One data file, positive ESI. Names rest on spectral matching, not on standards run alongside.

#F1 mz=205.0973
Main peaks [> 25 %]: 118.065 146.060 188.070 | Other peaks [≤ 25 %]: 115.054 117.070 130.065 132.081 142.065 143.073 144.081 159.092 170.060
Putatively Tryptophan (C11H12N2O2, [M+H]+): NC(Cc1c[nH]c2ccccc12)C(=O)O. Compound class: Organoheterocyclic compounds / Indoles and derivatives. Elutes at 2.5 min.
Assigned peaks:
  115.054: C9H7+ (C2H6N2O2 lost)
  117.070: C9H9+ (C2H4N2O2 lost)
  118.065: C8H8N+ (*c1c[nH]c2ccccc12)
  130.065: C9H8N+ indolylmethyl (quinolinium)
  132.081: C9H10N+ (*Cc1c[nH]c2ccccc12)
  142.065: C10H8N+ (CH5NO2 lost)
  144.081: C10H10N+ (CH3NO2 lost)
  146.060: C9H8NO+ (C2H5NO lost)
  159.092: C10H11N2+ tryptophan immonium
  170.060: C11H8NO+ (H2O + NH3 lost)
  188.070: C11H10NO2+ (NH3 lost)

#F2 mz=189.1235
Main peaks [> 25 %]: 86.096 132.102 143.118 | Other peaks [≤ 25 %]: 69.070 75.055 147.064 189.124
Likely formula C8H16N2O3 ([M+H]+, ion C8H17N2O3+). Class: Carboxylic acids and derivatives. Estimated probability 0.98. Elutes at 2.5 min.
Assigned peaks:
  75.055: C2H7N2O+
  86.096: C5H12N+
  132.102: C6H14NO2+ (C2H3NO lost)
  143.118: C7H15N2O+ (CH2O2 lost)
  189.124: C8H17N2O3+ (precursor)
Structure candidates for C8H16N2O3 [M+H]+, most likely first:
  0.08 Gly-Ile, CCC(C)C(NC(=O)CN)C(=O)O
  0.08 Gly-Leu, CC(C)CC(NC(=O)CN)C(=O)O
  0.84 not listed

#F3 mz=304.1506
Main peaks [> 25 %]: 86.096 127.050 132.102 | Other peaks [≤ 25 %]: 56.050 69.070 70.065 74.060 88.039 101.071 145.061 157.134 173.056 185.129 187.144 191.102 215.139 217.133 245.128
Likely formula C12H21N3O6 ([M+H]+, ion C12H22N3O6+). Estimated probability 0.99. Elutes at 2.5 min.
Assigned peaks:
  56.050: C3H6N+
  69.070: C5H9+
  70.065: C4H8N+
  74.060: C3H8NO+
  86.096: C5H12N+
  88.039: C3H6NO2+
  101.071: C4H9N2O+
  127.050: C5H7N2O2+
  132.102: C6H14NO2+
  145.061: C5H9N2O3+
  157.134: C8H17N2O+
  173.056: C6H9N2O4+
  185.129: C9H17N2O2+
  187.144: C9H19N2O2+
  191.102: C7H15N2O4+
  215.139: C10H19N2O3+ (C2H3NO3 lost)
Structure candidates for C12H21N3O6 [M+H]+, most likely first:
  0.11 Gly-Asp-Leu, CC(C)CC(NC(=O)C(CC(=O)O)NC(=O)CN)C(=O)O
  0.11 Gly-Asp-Ile, CCC(C)C(NC(=O)C(CC(=O)O)NC(=O)CN)C(=O)O
  0.78 not listed

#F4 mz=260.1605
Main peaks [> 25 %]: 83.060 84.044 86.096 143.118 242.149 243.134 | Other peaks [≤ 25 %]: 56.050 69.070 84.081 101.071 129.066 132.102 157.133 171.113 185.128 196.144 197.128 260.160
Likely formula C11H21N3O4 ([M+H]+, ion C11H22N3O4+). Class: Carboxylic acids and derivatives. Estimated probability 0.99. Elutes at 2.4 min.
Assigned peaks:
  56.050: C3H6N+
  69.070: C5H9+
  83.060: C4H7N2+
  84.044: C4H6NO+
  84.081: C5H10N+
  86.096: C5H12N+
  101.071: C4H9N2O+
  129.066: C5H9N2O2+
  132.102: C6H14NO2+
  143.118: C7H15N2O+
  157.133: C8H17N2O+
  171.113: C8H15N2O2+ (C3H7NO2 lost)
  185.128: C9H17N2O2+ (C2H5NO2 lost)
  196.144: C10H18N3O+ (CH2O2 + H2O lost)
  197.128: C10H17N2O2+ (CH5NO2 lost)
  242.149: C11H20N3O3+ (H2O lost)
  243.134: C11H19N2O4+ (NH3 lost)
  260.160: C11H22N3O4+ (precursor)
Structure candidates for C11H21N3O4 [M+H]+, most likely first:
  0.13 Gln-Ile, CCC(C)C(NC(=O)C(N)CCC(N)=O)C(=O)O
  0.04 Gln-Leu, CC(C)CC(NC(=O)C(N)CCC(N)=O)C(=O)O
  0.83 not listed

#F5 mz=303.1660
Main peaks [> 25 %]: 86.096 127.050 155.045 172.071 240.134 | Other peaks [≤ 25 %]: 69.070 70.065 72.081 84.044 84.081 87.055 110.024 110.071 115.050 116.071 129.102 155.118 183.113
Likely formula C12H22N4O5 ([M+H]+, ion C12H23N4O5+). Estimated probability 0.99. Elutes at 2.5 min.
Assigned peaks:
  69.070: C5H9+
  70.065: C4H8N+
  72.081: C4H10N+
  84.044: C4H6NO+
  84.081: C5H10N+
  86.096: C5H12N+
  87.055: C3H7N2O+
  110.024: C5H4NO2+
  110.071: C5H8N3+
  115.050: C4H7N2O2+
  116.071: C5H10NO2+
  127.050: C5H7N2O2+
  129.102: C6H13N2O+
  155.045: C6H7N2O3+
  155.118: C8H15N2O+
  172.071: C6H10N3O3+
  183.113: C9H15N2O2+
  240.134: C11H18N3O3+ (CH5NO2 lost)
Structure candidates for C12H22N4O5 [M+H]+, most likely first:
  0.26 Gly-Asn-Ile, CCC(C)C(NC(=O)C(CC(N)=O)NC(=O)CN)C(=O)O
  0.03 Neuromedin B (1-3), CC(C)CC(NC(=O)C(CC(N)=O)NC(=O)CN)C(=O)O
  0.71 not listed

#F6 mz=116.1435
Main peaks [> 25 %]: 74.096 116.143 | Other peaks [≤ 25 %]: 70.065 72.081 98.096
Likely formula C7H17N ([M+H]+, ion C7H18N+). Class: Organonitrogen compounds. Estimated probability 0.96. Elutes at 2.4 min.
Assigned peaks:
  72.081: C4H10N+ (C3H8 lost)
  74.096: C4H12N+ (C3H6 lost)
  116.143: C7H18N+ (precursor)
Structure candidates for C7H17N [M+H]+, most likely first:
  0.09 N,N-diethylpropan-2-amine, CCN(CC)C(C)C
  0.08 N-methyl-N-propan-2-ylpropan-2-amine, CC(C)N(C)C(C)C
  0.06 CCCN(CC)CC
  0.04 methanidyl(dipropyl)azanium, [CH2-][NH+](CCC)CCC
  0.73 not listed

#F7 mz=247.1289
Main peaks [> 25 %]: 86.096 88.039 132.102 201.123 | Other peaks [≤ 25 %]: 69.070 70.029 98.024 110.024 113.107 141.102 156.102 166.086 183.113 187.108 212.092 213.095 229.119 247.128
[M+H]+, C10H18N2O5, CC(C)CC(NC(=O)C(N)CC(=O)O)C(=O)O, aspartylleucine [level 2] Isomers are not excluded. (Organic acids and derivatives > Carboxylic acids and derivatives). Elutes at 2.5 min.
Assigned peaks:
  69.070: C5H9+
  70.029: C3H4NO+
  86.096: C5H12N+
  88.039: C3H6NO2+
  98.024: C4H4NO2+
  110.024: C5H4NO2+
  113.107: C6H13N2+
  132.102: C6H14NO2+
  141.102: C7H13N2O+
  156.102: C8H14NO2+ (C2H5NO3 lost)
  166.086: C9H12NO2+ (CH7NO3 lost)
  183.113: C9H15N2O2+ (CH2O2 + H2O lost)
  187.108: C8H15N2O3+ (C2H4O2 lost)
  201.123: C9H17N2O3+ (CH2O2 lost)
  212.092: C10H14NO4+ (H2O + NH3 lost)
  229.119: C10H17N2O4+ (H2O lost)
  247.128: C10H19N2O5+ (precursor)

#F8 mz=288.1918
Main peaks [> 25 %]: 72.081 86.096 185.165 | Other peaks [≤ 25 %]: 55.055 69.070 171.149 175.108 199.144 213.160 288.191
Likely formula C13H25N3O4 ([M+H]+, ion C13H26N3O4+). Class: Polypeptides. Estimated probability 1.00. Elutes at 2.5 min.
Assigned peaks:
  69.070: C5H9+
  72.081: C4H10N+
  86.096: C5H12N+
  175.108: C7H15N2O3+
  185.165: C10H21N2O+
  213.160: C11H21N2O2+ (C2H5NO2 lost)
  288.191: C13H26N3O4+ (precursor)
Structure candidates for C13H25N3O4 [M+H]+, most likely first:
  0.43 Ile-Val-Gly, CCC(C)C(N)C(=O)NC(C(=O)NCC(=O)O)C(C)C
  0.04 Val-Ile-Gly, CCC(C)C(NC(=O)C(N)C(C)C)C(=O)NCC(=O)O
  0.53 not listed

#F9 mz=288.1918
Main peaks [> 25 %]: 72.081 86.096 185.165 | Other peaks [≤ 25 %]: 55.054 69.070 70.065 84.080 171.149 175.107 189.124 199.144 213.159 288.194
Likely formula C13H25N3O4 ([M+H]+, ion C13H26N3O4+). Class: Polypeptides. Estimated probability 1.00. Elutes at 2.4 min.
Assigned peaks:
  55.054: C4H7+
  69.070: C5H9+
  72.081: C4H10N+
  86.096: C5H12N+
  171.149: C9H19N2O+
  175.107: C7H15N2O3+
  185.165: C10H21N2O+
  199.144: C10H19N2O2+ (C3H7NO2 lost)
  213.159: C11H21N2O2+ (C2H5NO2 lost)
  288.194: C13H26N3O4+ (precursor)
Structure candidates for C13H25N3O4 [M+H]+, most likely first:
  0.43 Ile-Val-Gly, CCC(C)C(N)C(=O)NC(C(=O)NCC(=O)O)C(C)C
  0.04 Val-Ile-Gly, CCC(C)C(NC(=O)C(N)C(C)C)C(=O)NCC(=O)O
  0.53 not listed

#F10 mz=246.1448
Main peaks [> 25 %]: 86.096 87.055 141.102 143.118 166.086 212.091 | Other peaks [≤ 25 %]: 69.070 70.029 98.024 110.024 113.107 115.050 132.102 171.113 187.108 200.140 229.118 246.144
Likely formula C10H19N3O4 ([M+H]+, ion C10H20N3O4+). Class: Carboxylic acids and derivatives. Estimated probability 0.99. Elutes at 2.5 min.
Assigned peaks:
  69.070: C5H9+
  70.029: C3H4NO+
  86.096: C5H12N+
  87.055: C3H7N2O+
  98.024: C4H4NO2+
  110.024: C5H4NO2+
  113.107: C6H13N2+
  115.050: C4H7N2O2+
  132.102: C6H14NO2+
  141.102: C7H13N2O+
  143.118: C7H15N2O+
  166.086: C9H12NO2+ (CH8N2O2 lost)
  171.113: C8H15N2O2+ (C2H5NO2 lost)
  187.108: C8H15N2O3+ (C2H5NO lost)
  200.140: C9H18N3O2+ (CH2O2 lost)
  229.118: C10H17N2O4+ (NH3 lost)
  246.144: C10H20N3O4+ (precursor)

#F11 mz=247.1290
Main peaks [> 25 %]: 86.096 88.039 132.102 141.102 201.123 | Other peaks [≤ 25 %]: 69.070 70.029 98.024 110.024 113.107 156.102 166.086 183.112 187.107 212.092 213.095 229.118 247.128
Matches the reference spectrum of aspartylleucine. Formula C10H18N2O5, ion [M+H]+, structure CC(C)CC(NC(=O)C(N)CC(=O)O)C(=O)O. Isomers are not excluded. Belongs to Carboxylic acids and derivatives. Elutes at 2.4 min.
Assigned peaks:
  69.070: C5H9+
  70.029: C3H4NO+
  86.096: C5H12N+
  88.039: C3H6NO2+
  98.024: C4H4NO2+
  110.024: C5H4NO2+
  113.107: C6H13N2+
  132.102: C6H14NO2+
  141.102: C7H13N2O+
  156.102: C8H14NO2+ (C2H5NO3 lost)
  166.086: C9H12NO2+ (CH7NO3 lost)
  183.112: C9H15N2O2+ (CH2O2 + H2O lost)
  187.107: C8H15N2O3+ (C2H4O2 lost)
  201.123: C9H17N2O3+ (CH2O2 lost)
  212.092: C10H14NO4+ (H2O + NH3 lost)
  229.118: C10H17N2O4+ (H2O lost)
  247.128: C10H19N2O5+ (precursor)

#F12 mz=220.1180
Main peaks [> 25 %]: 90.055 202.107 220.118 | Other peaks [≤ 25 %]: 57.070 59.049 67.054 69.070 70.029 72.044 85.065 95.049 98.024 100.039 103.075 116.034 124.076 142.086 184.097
[M+H]+, C9H17NO5, CC(C)(CO)C(O)C(=O)NCCC(=O)O, pantothenic acid [level 2]. Compound class: Organic oxygen compounds > Organooxygen compounds. Elutes at 2.5 min.
Assigned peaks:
  57.070: C4H9+
  59.049: C3H7O+
  67.054: C5H7+
  69.070: C5H9+
  70.029: C3H4NO+
  72.044: C3H6NO+
  85.065: C5H9O+
  90.055: C3H8NO2+
  95.049: C6H7O+
  98.024: C4H4NO2+
  100.039: C4H6NO2+
  103.075: C5H11O2+ (*C(O)C(C)(C)CO)
  116.034: C4H6NO3+ (*C(=O)NCCC(=O)O)
  124.076: C7H10NO+ (C2H8O4 lost)
  142.086: C7H12NO2+ (C2H6O3 lost)
  184.097: C9H14NO3+ (2 H2O lost)
  202.107: C9H16NO4+ (H2O lost)
  220.118: C9H18NO5+ (precursor)

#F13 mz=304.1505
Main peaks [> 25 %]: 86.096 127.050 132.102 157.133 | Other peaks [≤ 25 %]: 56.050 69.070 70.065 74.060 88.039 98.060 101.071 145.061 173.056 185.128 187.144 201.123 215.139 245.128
Likely formula C12H21N3O6 ([M+H]+, ion C12H22N3O6+). Estimated probability 0.98. Elutes at 2.5 min.
Assigned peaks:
  56.050: C3H6N+
  69.070: C5H9+
  70.065: C4H8N+
  74.060: C3H8NO+
  86.096: C5H12N+
  88.039: C3H6NO2+
  98.060: C5H8NO+
  101.071: C4H9N2O+
  127.050: C5H7N2O2+
  132.102: C6H14NO2+
  145.061: C5H9N2O3+
  157.133: C8H17N2O+
  173.056: C6H9N2O4+
  185.128: C9H17N2O2+
  187.144: C9H19N2O2+
  201.123: C9H17N2O3+
  215.139: C10H19N2O3+ (C2H3NO3 lost)
Structure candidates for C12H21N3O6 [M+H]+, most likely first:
  0.11 Gly-Asp-Leu, CC(C)CC(NC(=O)C(CC(=O)O)NC(=O)CN)C(=O)O
  0.11 Gly-Asp-Ile, CCC(C)C(NC(=O)C(CC(=O)O)NC(=O)CN)C(=O)O
  0.78 not listed

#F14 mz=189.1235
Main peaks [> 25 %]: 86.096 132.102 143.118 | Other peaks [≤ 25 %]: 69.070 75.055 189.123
Likely formula C8H16N2O3 ([M+H]+, ion C8H17N2O3+). Class: Carboxylic acids and derivatives. Estimated probability 0.98. Elutes at 2.4 min.
Assigned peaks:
  75.055: C2H7N2O+
  86.096: C5H12N+
  132.102: C6H14NO2+ (C2H3NO lost)
  143.118: C7H15N2O+ (CH2O2 lost)
  189.123: C8H17N2O3+ (precursor)
Structure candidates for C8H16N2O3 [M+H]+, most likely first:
  0.16 Gly-Ile, CCC(C)C(NC(=O)CN)C(=O)O
  0.12 Gly-Leu, CC(C)CC(NC(=O)CN)C(=O)O
  0.72 not listed

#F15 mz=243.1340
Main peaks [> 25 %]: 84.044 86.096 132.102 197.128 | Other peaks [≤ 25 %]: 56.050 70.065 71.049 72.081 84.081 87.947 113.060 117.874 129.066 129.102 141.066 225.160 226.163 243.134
Composition C11H19N2O4+; not identified further. Class: Carboxylic acids and derivatives. Estimated probability 1.00. Elutes at 2.5 min.
Assigned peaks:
  56.050: C3H6N+
  70.065: C4H8N+
  84.044: C4H6NO+
  84.081: C5H10N+
  86.096: C5H12N+
  129.066: C5H9N2O2+
  132.102: C6H14NO2+
  197.128: C10H17N2O2+ (CH2O2 lost)
  243.134: C11H19N2O4+ (precursor)

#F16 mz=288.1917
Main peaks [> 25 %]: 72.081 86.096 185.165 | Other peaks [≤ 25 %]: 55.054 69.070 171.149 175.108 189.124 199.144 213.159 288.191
Likely formula C13H25N3O4 ([M+H]+, ion C13H26N3O4+). Estimated probability 0.97. Elutes at 2.4 min.
Assigned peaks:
  55.054: C4H7+
  69.070: C5H9+
  72.081: C4H10N+
  86.096: C5H12N+
  171.149: C9H19N2O+
  175.108: C7H15N2O3+
  185.165: C10H21N2O+
  199.144: C10H19N2O2+ (C3H7NO2 lost)
  213.159: C11H21N2O2+ (C2H5NO2 lost)
  288.191: C13H26N3O4+ (precursor)
Structure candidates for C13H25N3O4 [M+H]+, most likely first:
  0.27 Val-Val-Ala, CC(NC(=O)C(NC(=O)C(N)C(C)C)C(C)C)C(=O)O
  0.07 Val-Ala-Val, CC(NC(=O)C(N)C(C)C)C(=O)NC(C(=O)O)C(C)C
  0.66 not listed

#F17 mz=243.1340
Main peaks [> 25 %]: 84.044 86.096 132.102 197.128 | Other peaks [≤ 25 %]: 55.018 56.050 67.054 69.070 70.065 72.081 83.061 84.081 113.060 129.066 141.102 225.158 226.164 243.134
Composition C11H19N2O4+; not identified further. Class: Carboxylic acids and derivatives. Estimated probability 1.00. Elutes at 2.4 min.
Assigned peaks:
  67.054: C5H7+
  69.070: C5H9+
  70.065: C4H8N+
  84.044: C4H6NO+
  84.081: C5H10N+
  86.096: C5H12N+
  113.060: C6H9O2+
  129.066: C5H9N2O2+
  132.102: C6H14NO2+
  197.128: C10H17N2O2+ (CH2O2 lost)
  243.134: C11H19N2O4+ (precursor)

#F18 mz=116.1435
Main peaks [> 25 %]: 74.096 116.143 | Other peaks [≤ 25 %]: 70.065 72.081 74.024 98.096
Likely formula C7H17N ([M+H]+, ion C7H18N+). Class: Organonitrogen compounds. Estimated probability 0.96. Elutes at 2.5 min.
Assigned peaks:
  72.081: C4H10N+ (C3H8 lost)
  74.096: C4H12N+ (C3H6 lost)
  116.143: C7H18N+ (precursor)
Structure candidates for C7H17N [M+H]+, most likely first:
  0.10 N,N-diethylpropan-2-amine, CCN(CC)C(C)C
  0.06 CCCN(CC)CC
  0.84 not listed

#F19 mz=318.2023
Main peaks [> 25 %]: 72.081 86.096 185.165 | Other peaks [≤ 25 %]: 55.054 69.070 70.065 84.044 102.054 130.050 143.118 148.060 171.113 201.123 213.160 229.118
Likely formula C14H27N3O5 ([M+H]+, ion C14H28N3O5+). Class: Polypeptides. Estimated probability 0.99. Elutes at 2.5 min.
Assigned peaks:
  69.070: C5H9+
  70.065: C4H8N+
  72.081: C4H10N+
  84.044: C4H6NO+
  86.096: C5H12N+
  102.054: C4H8NO2+
  143.118: C7H15N2O+
  148.060: C5H10NO4+
  171.113: C8H15N2O2+
  185.165: C10H21N2O+
  201.123: C9H17N2O3+
  213.160: C11H21N2O2+
Structure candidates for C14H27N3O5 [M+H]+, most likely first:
  0.13 Val-Ile-Ser, CCC(C)C(NC(=O)C(N)C(C)C)C(=O)NC(CO)C(=O)O
  0.06 Val-Leu-Ser, CC(C)CC(NC(=O)C(N)C(C)C)C(=O)NC(CO)C(=O)O
  0.06 Ile-Val-Ser, CCC(C)C(N)C(=O)NC(C(=O)NC(CO)C(=O)O)C(C)C
  0.03 Leu-Val-Ser, CC(C)CC(N)C(=O)NC(C(=O)NC(CO)C(=O)O)C(C)C
  0.72 not listed

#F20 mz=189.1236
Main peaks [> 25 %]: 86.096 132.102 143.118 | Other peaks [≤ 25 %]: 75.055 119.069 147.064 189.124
Likely formula C8H16N2O3 ([M+H]+, ion C8H17N2O3+). Class: Carboxylic acids and derivatives. Estimated probability 0.98. Elutes at 2.5 min.
Assigned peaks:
  86.096: C5H12N+
  132.102: C6H14NO2+ (C2H3NO lost)
  143.118: C7H15N2O+ (CH2O2 lost)
  189.124: C8H17N2O3+ (precursor)
Structure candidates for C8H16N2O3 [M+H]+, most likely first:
  0.16 Gly-Ile, CCC(C)C(NC(=O)CN)C(=O)O
  0.12 Gly-Leu, CC(C)CC(NC(=O)CN)C(=O)O
  0.72 not listed

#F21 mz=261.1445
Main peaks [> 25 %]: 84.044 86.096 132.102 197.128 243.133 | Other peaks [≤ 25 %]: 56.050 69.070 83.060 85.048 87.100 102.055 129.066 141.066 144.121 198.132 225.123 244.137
Likely formula C11H20N2O5 ([M+H]+, ion C11H21N2O5+). Class: Carboxylic acids and derivatives. Estimated probability 1.00. Elutes at 2.4 min.
Assigned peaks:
  56.050: C3H6N+
  83.060: C4H7N2+
  84.044: C4H6NO+
  86.096: C5H12N+
  102.055: C4H8NO2+
  129.066: C5H9N2O2+
  132.102: C6H14NO2+
  197.128: C10H17N2O2+ (CH2O2 + H2O lost)
  225.123: C11H17N2O3+ (2 H2O lost)
  243.133: C11H19N2O4+ (H2O lost)
Structure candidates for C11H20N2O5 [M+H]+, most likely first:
  0.43 glutamylisoleucine, CCC(C)C(NC(=O)C(N)CCC(=O)O)C(=O)O
  0.03 Glu-Leu, CC(C)CC(NC(=O)C(N)CCC(=O)O)C(=O)O
  0.03 gamma-Glu-Ile, CCC(C)C(NC(=O)CCC(N)C(=O)O)C(=O)O
  0.51 not listed

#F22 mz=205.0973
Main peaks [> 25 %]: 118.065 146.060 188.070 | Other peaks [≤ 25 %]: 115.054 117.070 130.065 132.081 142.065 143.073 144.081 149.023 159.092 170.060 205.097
Tryptophan, C11H12N2O2, [M+H]+, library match (level 2). SMILES NC(Cc1c[nH]c2ccccc12)C(=O)O. (Indoles and derivatives). Elutes at 2.4 min.
Assigned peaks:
  115.054: C9H7+ (C2H6N2O2 lost)
  117.070: C9H9+ (C2H4N2O2 lost)
  118.065: C8H8N+ (*c1c[nH]c2ccccc12)
  130.065: C9H8N+ indolylmethyl (quinolinium)
  132.081: C9H10N+ (*Cc1c[nH]c2ccccc12)
  142.065: C10H8N+ (CH5NO2 lost)
  144.081: C10H10N+ (CH3NO2 lost)
  146.060: C9H8NO+ (C2H5NO lost)
  159.092: C10H11N2+ tryptophan immonium
  170.060: C11H8NO+ (H2O + NH3 lost)
  188.070: C11H10NO2+ (NH3 lost)
  205.097: C11H13N2O2+ (precursor)

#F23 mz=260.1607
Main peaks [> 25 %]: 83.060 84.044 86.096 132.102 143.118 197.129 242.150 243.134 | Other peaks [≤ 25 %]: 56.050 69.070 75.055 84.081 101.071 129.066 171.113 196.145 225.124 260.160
Likely formula C11H21N3O4 ([M+H]+, ion C11H22N3O4+). Class: Carboxylic acids and derivatives. Estimated probability 1.00. Elutes at 2.5 min.
Assigned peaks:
  56.050: C3H6N+
  69.070: C5H9+
  75.055: C2H7N2O+
  83.060: C4H7N2+
  84.044: C4H6NO+
  86.096: C5H12N+
  101.071: C4H9N2O+
  129.066: C5H9N2O2+
  132.102: C6H14NO2+
  143.118: C7H15N2O+
  171.113: C8H15N2O2+ (C3H7NO2 lost)
  196.145: C10H18N3O+ (CH2O2 + H2O lost)
  197.129: C10H17N2O2+ (CH5NO2 lost)
  242.150: C11H20N3O3+ (H2O lost)
  243.134: C11H19N2O4+ (NH3 lost)
  260.160: C11H22N3O4+ (precursor)
Structure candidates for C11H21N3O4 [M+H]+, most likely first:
  0.13 Gln-Ile, CCC(C)C(NC(=O)C(N)CCC(N)=O)C(=O)O
  0.04 Gln-Leu, CC(C)CC(NC(=O)C(N)CCC(N)=O)C(=O)O
  0.83 not listed

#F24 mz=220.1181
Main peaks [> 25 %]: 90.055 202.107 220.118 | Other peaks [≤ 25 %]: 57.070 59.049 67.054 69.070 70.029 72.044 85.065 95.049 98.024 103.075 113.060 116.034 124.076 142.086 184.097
C9H17NO5, seen as [M+H]+. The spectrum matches pantothenic acid, C(CNC(=O)C(O)C(C)(C)CO)C(=O)O (MSI level 2). Class: Organic oxygen compounds > Organooxygen compounds. Elutes at 2.4 min.
Assigned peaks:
  57.070: C4H9+
  59.049: C3H7O+
  67.054: C5H7+
  69.070: C5H9+
  70.029: C3H4NO+
  72.044: C3H6NO+
  85.065: C5H9O+
  90.055: C3H8NO2+
  95.049: C6H7O+
  98.024: C4H4NO2+
  103.075: C5H11O2+ (*C(O)C(C)(C)CO)
  113.060: C6H9O2+
  116.034: C4H6NO3+ (*C(=O)NCCC(=O)O)
  124.076: C7H10NO+ (C2H8O4 lost)
  142.086: C7H12NO2+ (C2H6O3 lost)
  184.097: C9H14NO3+ (2 H2O lost)
  202.107: C9H16NO4+ (H2O lost)
  220.118: C9H18NO5+ (precursor)

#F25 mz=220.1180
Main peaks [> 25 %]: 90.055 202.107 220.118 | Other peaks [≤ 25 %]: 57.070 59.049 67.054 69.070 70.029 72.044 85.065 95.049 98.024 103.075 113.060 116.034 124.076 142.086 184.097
C9H17NO5, seen as [M+H]+. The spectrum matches pantothenic acid, CC(C)(CO)C(O)C(=O)NCCC(=O)O (MSI level 2). Belongs to Organic oxygen compounds > Organooxygen compounds. Elutes at 2.5 min.
Assigned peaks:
  57.070: C4H9+
  59.049: C3H7O+
  67.054: C5H7+
  69.070: C5H9+
  70.029: C3H4NO+
  72.044: C3H6NO+
  85.065: C5H9O+
  90.055: C3H8NO2+
  95.049: C6H7O+
  98.024: C4H4NO2+
  103.075: C5H11O2+ (*C(O)C(C)(C)CO)
  113.060: C6H9O2+
  116.034: C4H6NO3+ (*C(=O)NCCC(=O)O)
  124.076: C7H10NO+ (C2H8O4 lost)
  142.086: C7H12NO2+ (C2H6O3 lost)
  184.097: C9H14NO3+ (2 H2O lost)
  202.107: C9H16NO4+ (H2O lost)
  220.118: C9H18NO5+ (precursor)

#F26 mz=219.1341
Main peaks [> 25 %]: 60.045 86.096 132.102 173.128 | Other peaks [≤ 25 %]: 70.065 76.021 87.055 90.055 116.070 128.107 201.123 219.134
Neutral formula C9H18N2O4 ([M+H]+); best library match Serylleucine, SMILES OC(=O)C(CC(C)C)NC(=O)C(N)CO. No standard was run, so an isomer is possible. Belongs to Carboxylic acids and derivatives. Elutes at 2.4 min.
Assigned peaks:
  60.045: C2H6NO+
  70.065: C4H8N+
  86.096: C5H12N+
  87.055: C3H7N2O+
  90.055: C3H8NO2+
  128.107: C7H14NO+ (C2H5NO3 lost)
  132.102: C6H14NO2+ (C3H5NO2 lost)
  173.128: C8H17N2O2+ (CH2O2 lost)
  201.123: C9H17N2O3+ (H2O lost)
  219.134: C9H19N2O4+ (precursor)

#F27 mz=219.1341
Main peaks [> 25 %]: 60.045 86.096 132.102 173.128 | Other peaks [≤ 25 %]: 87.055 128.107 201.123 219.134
Neutral formula C9H18N2O4 ([M+H]+); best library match Serylleucine, SMILES CC(C)CC(NC(=O)C(N)CO)C(=O)O. Isomers are not excluded. Compound class: Carboxylic acids and derivatives. Elutes at 2.4 min.
Assigned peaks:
  60.045: C2H6NO+
  86.096: C5H12N+
  87.055: C3H7N2O+
  128.107: C7H14NO+ (C2H5NO3 lost)
  132.102: C6H14NO2+ (C3H5NO2 lost)
  173.128: C8H17N2O2+ (CH2O2 lost)
  201.123: C9H17N2O3+ (H2O lost)
  219.134: C9H19N2O4+ (precursor)

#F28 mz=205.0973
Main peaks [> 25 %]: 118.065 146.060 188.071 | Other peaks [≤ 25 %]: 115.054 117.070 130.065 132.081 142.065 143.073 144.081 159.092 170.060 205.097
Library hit: Tryptophan; C11H12N2O2; [M+H]+; NC(Cc1c[nH]c2ccccc12)C(=O)O. (Organoheterocyclic compounds > Indoles and derivatives). Elutes at 2.5 min.
Assigned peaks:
  115.054: C9H7+ (C2H6N2O2 lost)
  117.070: C9H9+ (C2H4N2O2 lost)
  118.065: C8H8N+ (*c1c[nH]c2ccccc12)
  130.065: C9H8N+ indolylmethyl (quinolinium)
  132.081: C9H10N+ (*Cc1c[nH]c2ccccc12)
  142.065: C10H8N+ (CH5NO2 lost)
  144.081: C10H10N+ (CH3NO2 lost)
  146.060: C9H8NO+ (C2H5NO lost)
  159.092: C10H11N2+ tryptophan immonium
  170.060: C11H8NO+ (H2O + NH3 lost)
  188.071: C11H10NO2+ (NH3 lost)
  205.097: C11H13N2O2+ (precursor)

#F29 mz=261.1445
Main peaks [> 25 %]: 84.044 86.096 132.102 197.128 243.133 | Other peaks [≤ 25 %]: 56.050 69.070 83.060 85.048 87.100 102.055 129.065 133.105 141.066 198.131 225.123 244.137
Likely formula C11H20N2O5 ([M+H]+, ion C11H21N2O5+). Class: Carboxylic acids and derivatives. Estimated probability 1.00. Elutes at 2.5 min.
Assigned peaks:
  56.050: C3H6N+
  83.060: C4H7N2+
  84.044: C4H6NO+
  86.096: C5H12N+
  102.055: C4H8NO2+
  129.065: C5H9N2O2+
  132.102: C6H14NO2+
  197.128: C10H17N2O2+ (CH2O2 + H2O lost)
  225.123: C11H17N2O3+ (2 H2O lost)
  243.133: C11H19N2O4+ (H2O lost)
Structure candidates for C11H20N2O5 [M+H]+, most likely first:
  0.43 glutamylisoleucine, CCC(C)C(NC(=O)C(N)CCC(=O)O)C(=O)O
  0.03 Glu-Leu, CC(C)CC(NC(=O)C(N)CCC(=O)O)C(=O)O
  0.03 gamma-Glu-Ile, CCC(C)C(NC(=O)CCC(N)C(=O)O)C(=O)O
  0.51 not listed

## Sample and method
Source: Mus musculus
MS platform: Q Exactive
Study: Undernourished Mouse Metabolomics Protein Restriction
